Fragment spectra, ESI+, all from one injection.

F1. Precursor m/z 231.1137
strong (>30%): 158.0961 [C11H12N+]
medium (5-30%): 70.0646 130.0655 [C9H8N+] 143.0730 [C10H9N+•] 144.0796 159.0989 168.0805 [C12H10N+] 188.0708 [C11H10NO2+] 214.0860 [C13H12NO2+] 231.1130 [C13H15N2O2+ precursor]
Assignment: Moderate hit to Tetrahydroharman-3-carboxylic acid, CC1NC(C(=O)O)Cc2c1[nH]c1ccccc21; C13H14N2O2 as [M+H]+. The formula is firmer than the structure. (Alkaloids and derivatives > Harmala alkaloids). Eluted at 2.5 min.

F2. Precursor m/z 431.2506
strong (>30%): 86.0963 [C5H12N+]
medium (5-30%): 70.0650 [C4H8N+] 72.0807 [C4H10N+] 187.1072 [C8H15N2O3+] 199.1807 [C11H23N2O+] 203.1025 [C8H15N2O4+] 205.0822 [C7H13N2O5+] 227.1761 [C12H23N2O2+] 233.1500 [C10H21N2O4+] 431.2510 [C19H35N4O7+ precursor]
Assignment: C19H35N4O7+; most likely C19H34N4O7 as [M+H]+. No structure assigned. Confidence 0.95. Eluted at 2.7 min.

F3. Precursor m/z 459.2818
strong (>30%): 72.0806 [C4H10N+] 86.0965 [C5H12N+] 185.1650 [C10H21N2O+] 213.1600 [C11H21N2O2+] 247.1289 [C10H19N2O5+]
medium (5-30%): 70.0655 [C4H8N+] 148.0609 [C5H10NO4+] 245.1139 [C10H17N2O5+] 312.2284 [C16H30N3O3+] 459.2809 [C21H39N4O7+ precursor]
Assignment: C21H39N4O7+; most likely C21H38N4O7 as [M+H]+. No structure assigned. Class: Polypeptides. Confidence 0.98. Eluted at 2.7 min.

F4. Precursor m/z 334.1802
strong (>30%): 86.0965 [C5H12N+] 150.0584 [C5H12NO2S+] 185.1287 [C9H17N2O2+]
medium (5-30%): 104.0531 [C4H10NS+] 120.0807 [C8H10N+] 133.0325 [C5H9O2S+] 157.1335 [C8H17N2O+] 221.0959 [C8H17N2O3S+] 334.1786 [C14H28N3O4S+ precursor]
weak (<5%): 87.0993
Assignment: C14H28N3O4S+; most likely C14H27N3O4S as [M+H]+. No structure assigned. Class: Polypeptides. Confidence 0.98. Eluted at 3.1 min.
Chance of each structure for C14H27N3O4S [M+H]+: Ile-Ala-Met, CCC(C)C(N)C(=O)NC(C)C(=O)NC(CCSC)C(=O)O 0.50; not listed 0.50

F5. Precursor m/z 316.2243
strong (>30%): 86.0963 [C5H12N+] 185.1648 [C10H21N2O+]
medium (5-30%): 70.0649 [C4H8N+] 72.0807 [C4H10N+] 84.0812 [C5H10N+] 87.0998 116.0707 [C5H10NO2+] 173.1284 201.1240 213.1605
Assignment: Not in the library, but it fragments like H-Leu-Ile-OH (CCC(C)C(NC(=O)C(N)CC(C)C)C(=O)O) offset by +71.0371 = +C3H5NO. Formula C15H29N3O4, [M+H]+. The scaffold is a hypothesis. Eluted at 3.3 min.

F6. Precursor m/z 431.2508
strong (>30%): 86.0963 [C5H12N+] 227.1752 [C12H23N2O2+]
medium (5-30%): 70.0648 [C4H8N+] 72.0804 [C4H10N+] 187.1077 [C8H15N2O3+] 199.1805 [C11H23N2O+] 205.0815 [C7H13N2O5+] 247.1133 318.1673 431.2485 [C19H35N4O7+ precursor]
Assignment: C19H35N4O7+; most likely C19H34N4O7 as [M+H]+. No structure assigned. Confidence 0.96. Eluted at 3.7 min.

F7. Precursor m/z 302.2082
strong (>30%): 72.0806 [C4H10N+] 86.0965 [C5H12N+] 132.1019 [C6H14NO2+] 143.1178 [C7H15N2O+] 171.1129 [C8H15N2O2+] 203.1390 [C9H19N2O3+]
medium (5-30%): 146.0606 [C9H8NO+] 188.0710 205.0967 302.2088 [C14H28N3O4+ precursor]
Assignment: C14H28N3O4+; most likely C14H27N3O4 as [M+H]+. No structure assigned. Confidence 0.95. Eluted at 3.9 min.
Chance of each structure for C14H27N3O4 [M+H]+: Ala-Val-Ile, CCC(C)C(NC(=O)C(NC(=O)C(C)N)C(C)C)C(=O)O 0.17; Ala-Val-Leu, CC(C)CC(NC(=O)C(NC(=O)C(C)N)C(C)C)C(=O)O 0.12; not listed 0.71

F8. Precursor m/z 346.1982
strong (>30%): 72.0806 [C4H10N+] 86.0964 [C5H12N+] 215.1027 [C9H15N2O4+] 247.1288 [C10H19N2O5+]
medium (5-30%): 132.1020 [C6H14NO2+] 187.1078 [C8H15N2O3+] 201.1229 [C9H17N2O3+] 229.1183 [C10H17N2O4+] 233.1128 [C9H17N2O5+] 346.1969 [C15H28N3O6+ precursor]
Assignment: C15H28N3O6+; most likely C15H27N3O6 as [M+H]+. No structure assigned. Class: Polypeptides. Confidence 0.97. Eluted at 3.9 min.
Chance of each structure for C15H27N3O6 [M+H]+: Val-Asp-Ile, CCC(C)C(NC(=O)C(CC(=O)O)NC(=O)C(N)C(C)C)C(=O)O 0.09; Val-Asp-Leu, CC(C)CC(NC(=O)C(CC(=O)O)NC(=O)C(N)C(C)C)C(=O)O 0.07; not listed 0.84

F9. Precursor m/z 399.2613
strong (>30%): 86.0963 [C5H12N+] 173.0923 [C7H13N2O3+]
medium (5-30%): 70.0650 [C4H8N+] 72.0808 [C4H10N+] 171.1490 [C9H19N2O+] 174.0961 199.1447 [C10H19N2O2+] 199.1804 [C11H23N2O+] 203.1395 [C9H19N2O3+] 213.1598 [C11H21N2O2+]
Assignment: C19H35N4O5+; most likely C19H34N4O5 as [M+H]+. No structure assigned. Confidence 0.97. Eluted at 3.9 min.

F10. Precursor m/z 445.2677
strong (>30%): 86.0964 [C5H12N+] 217.1185 [C9H17N2O4+]
medium (5-30%): 70.0655 [C4H8N+] 72.0809 [C4H10N+] 185.1653 [C10H21N2O+] 199.1804 [C11H23N2O+] 213.1607 233.1138 [C9H17N2O5+] 261.1460 445.2668 [C20H37N4O7+ precursor]
Assignment: C20H37N4O7+; most likely C20H36N4O7 as [M+H]+. No structure assigned. Confidence 0.94. Eluted at 4.0 min.

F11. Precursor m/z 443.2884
strong (>30%): 70.0650 [C4H8N+] 86.0965 [C5H12N+] 217.1185 [C9H17N2O4+]
medium (5-30%): 72.0806 [C4H10N+] 87.0994 116.0706 [C5H10NO2+] 185.1649 [C10H21N2O+] 199.1812 [C11H23N2O+] 213.1238 [C10H17N2O3+] 218.1214
Assignment: C21H39N4O6+; most likely C21H38N4O6 as [M+H]+. No structure assigned. Class: Polypeptides. Confidence 0.97. Eluted at 4.1 min.
Chance of each structure for C21H38N4O6 [M+H]+: CCC(C)C(N)C(=O)NC(C(=O)N1CCCC1C(=O)NC(C(=O)O)C(C)O)C(C)CC (in silico) 0.05; CCC(C)C(NC(=O)C(N)CC(C)C)C(=O)N1CCCC1C(=O)NC(C(=O)O)C(C)O (in silico) 0.04; CCC(C)C(N)C(=O)NC(CC(C)C)C(=O)N1CCCC1C(=O)NC(C(=O)O)C(C)O (in silico) 0.03; not listed 0.88

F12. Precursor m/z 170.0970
strong (>30%): 154.0650 [C11H8N+] 155.0723 [C11H9N+•] 170.0968 [C12H12N+ precursor]
medium (5-30%): 115.0544 [C9H7+] 128.0619 [C10H8+•] 130.0651 [C9H8N+] 142.0657 [C10H8N+] 143.0846 [C11H11+] 167.0725 168.0802
Assignment: The ion is C12H12N+. Confidence 1.00. Eluted at 4.3 min.

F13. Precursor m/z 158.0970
strong (>30%): 143.0730 [C10H9N+•] 158.0962 [C11H12N+ precursor]
medium (5-30%): 115.0546 [C9H7+] 116.0620 117.0574 [C8H7N+•] 130.0653 [C9H8N+] 142.0657 [C10H8N+] 144.0765
weak (<5%): 156.0816
Assignment: C11H12N+; most likely C11H11N as [M+H]+. No structure assigned. Confidence 0.79. Eluted at 4.3 min.

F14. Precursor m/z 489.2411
strong (>30%): 70.0653 [C4H8N+] 86.0965 [C5H12N+] 104.0532 [C4H10NS+] 183.1499 [C10H19N2O+] 489.2375 [C21H37N4O7S+ precursor]
medium (5-30%): 72.0810 [C4H10N+] 169.1338 [C9H17N2O+] 217.1370 [C10H21N2OS+] 247.1282 [C10H19N2O5+] 261.1444 [C11H21N2O5+]
Assignment: C21H37N4O7S+; most likely C21H36N4O7S as [M+H]+. No structure assigned. Class: Polypeptides. Confidence 0.92. Eluted at 4.4 min.
Chance of each structure for C21H36N4O7S [M+H]+: CSCCC(N)C(=O)N1CCCC1C(=O)NC(CC(C)C)C(=O)NC(CCC(=O)O)C(=O)O (in silico) 0.11; CCC(C)C(NC(=O)C1CCCN1C(=O)C(N)CCSC)C(=O)NC(CCC(=O)O)C(=O)O (in silico) 0.05; not listed 0.84

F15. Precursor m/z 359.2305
strong (>30%): 70.0649 [C4H8N+] 72.0805 [C4H10N+] 86.0967 [C5H12N+] 201.1236 [C9H17N2O3+] 229.1188 [C10H17N2O4+]
medium (5-30%): 116.0707 [C5H10NO2+] 132.1025 [C6H14NO2+] 185.1655 [C10H21N2O+] 213.1600 [C11H21N2O2+] 243.1340 [C11H19N2O4+]
Assignment: C16H31N4O5+; most likely C16H30N4O5 as [M+H]+. No structure assigned. Confidence 0.91. Eluted at 4.5 min.

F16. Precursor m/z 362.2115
strong (>30%): 70.0651 [C4H8N+] 72.0805 [C4H10N+] 86.0964 [C5H12N+] 116.0708 [C5H10NO2+] 120.0806 [C8H10N+] 185.1651 [C10H21N2O+] 213.1595 [C11H21N2O2+] 229.1183 [C10H17N2O4+]
medium (5-30%): 150.0588 [C5H12NO2S+] 201.1229 [C9H17N2O3+]
Assignment: C16H32N3O4S+; most likely C16H31N3O4S as [M+H]+. No structure assigned. Class: Polypeptides. Confidence 0.92. Eluted at 4.5 min.
Chance of each structure for C16H31N3O4S [M+H]+: Ile-Val-Met, CCC(C)C(N)C(=O)NC(C(=O)NC(CCSC)C(=O)O)C(C)C 0.19; Leu-Val-Met, CSCCC(NC(=O)C(NC(=O)C(N)CC(C)C)C(C)C)C(=O)O 0.05; Val-Ile-Met, CCC(C)C(NC(=O)C(N)C(C)C)C(=O)NC(CCSC)C(=O)O 0.04; not listed 0.72

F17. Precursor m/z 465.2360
strong (>30%): 86.0965 [C5H12N+] 120.0807 [C8H10N+] 261.1601 [C15H21N2O2+]
medium (5-30%): 70.0650 [C4H8N+] 72.0810 [C4H10N+] 136.0756 [C8H10NO+] 187.0719 [C7H11N2O4+] 205.0833 233.1650 [C14H21N2O+] 465.2334 [C22H33N4O7+ precursor]
Assignment: C22H33N4O7+; most likely C22H32N4O7 as [M+H]+. No structure assigned. Class: Polypeptides. Confidence 0.97. Eluted at 4.5 min.

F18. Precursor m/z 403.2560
strong (>30%): 86.0964 [C5H12N+] 143.1182 [C7H15N2O+] 233.1497 [C10H21N2O4+]
medium (5-30%): 72.0806 [C4H10N+] 116.0703 [C5H10NO2+] 171.1124 [C8H15N2O2+] 189.1236 [C8H17N2O3+] 215.1389 [C10H19N2O3+] 284.1974 [C14H26N3O3+] 385.2424
Assignment: C18H35N4O6+; most likely C18H34N4O6 as [M+H]+. No structure assigned. Confidence 0.99. Eluted at 4.6 min.

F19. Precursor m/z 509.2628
strong (>30%): 86.0966 [C5H12N+] 120.0809 [C8H10N+] 249.1080 [C9H17N2O6+] 509.2586 [C24H37N4O8+ precursor]
medium (5-30%): 70.0647 [C4H8N+] 72.0806 [C4H10N+] 136.0759 [C8H10NO+] 148.0603 [C5H10NO4+] 233.1652 [C14H21N2O+] 261.1602 [C15H21N2O2+]
Assignment: C24H37N4O8+; most likely C24H36N4O8 as [M+H]+. No structure assigned. Class: Polypeptides. Confidence 0.98. Eluted at 4.6 min.

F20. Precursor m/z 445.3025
strong (>30%): 86.0964 [C5H12N+]
medium (5-30%): 72.0806 [C4H10N+] 157.1337 [C8H17N2O+] 159.0918 [C10H11N2+] 185.1650 [C10H21N2O+] 213.1594 [C11H21N2O2+] 233.1495 [C10H21N2O4+] 261.1443 [C11H21N2O5+] 326.2443 [C17H32N3O3+] 445.3005 [C21H41N4O6+ precursor]
Assignment: C21H41N4O6+; most likely C21H40N4O6 as [M+H]+. No structure assigned. Confidence 0.95. Eluted at 4.8 min.

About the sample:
Organism: Vibrio coralliilyticus
MS platform: impact II
Material: bacterial culture from coral isolate
Extract: fresh (wet) material
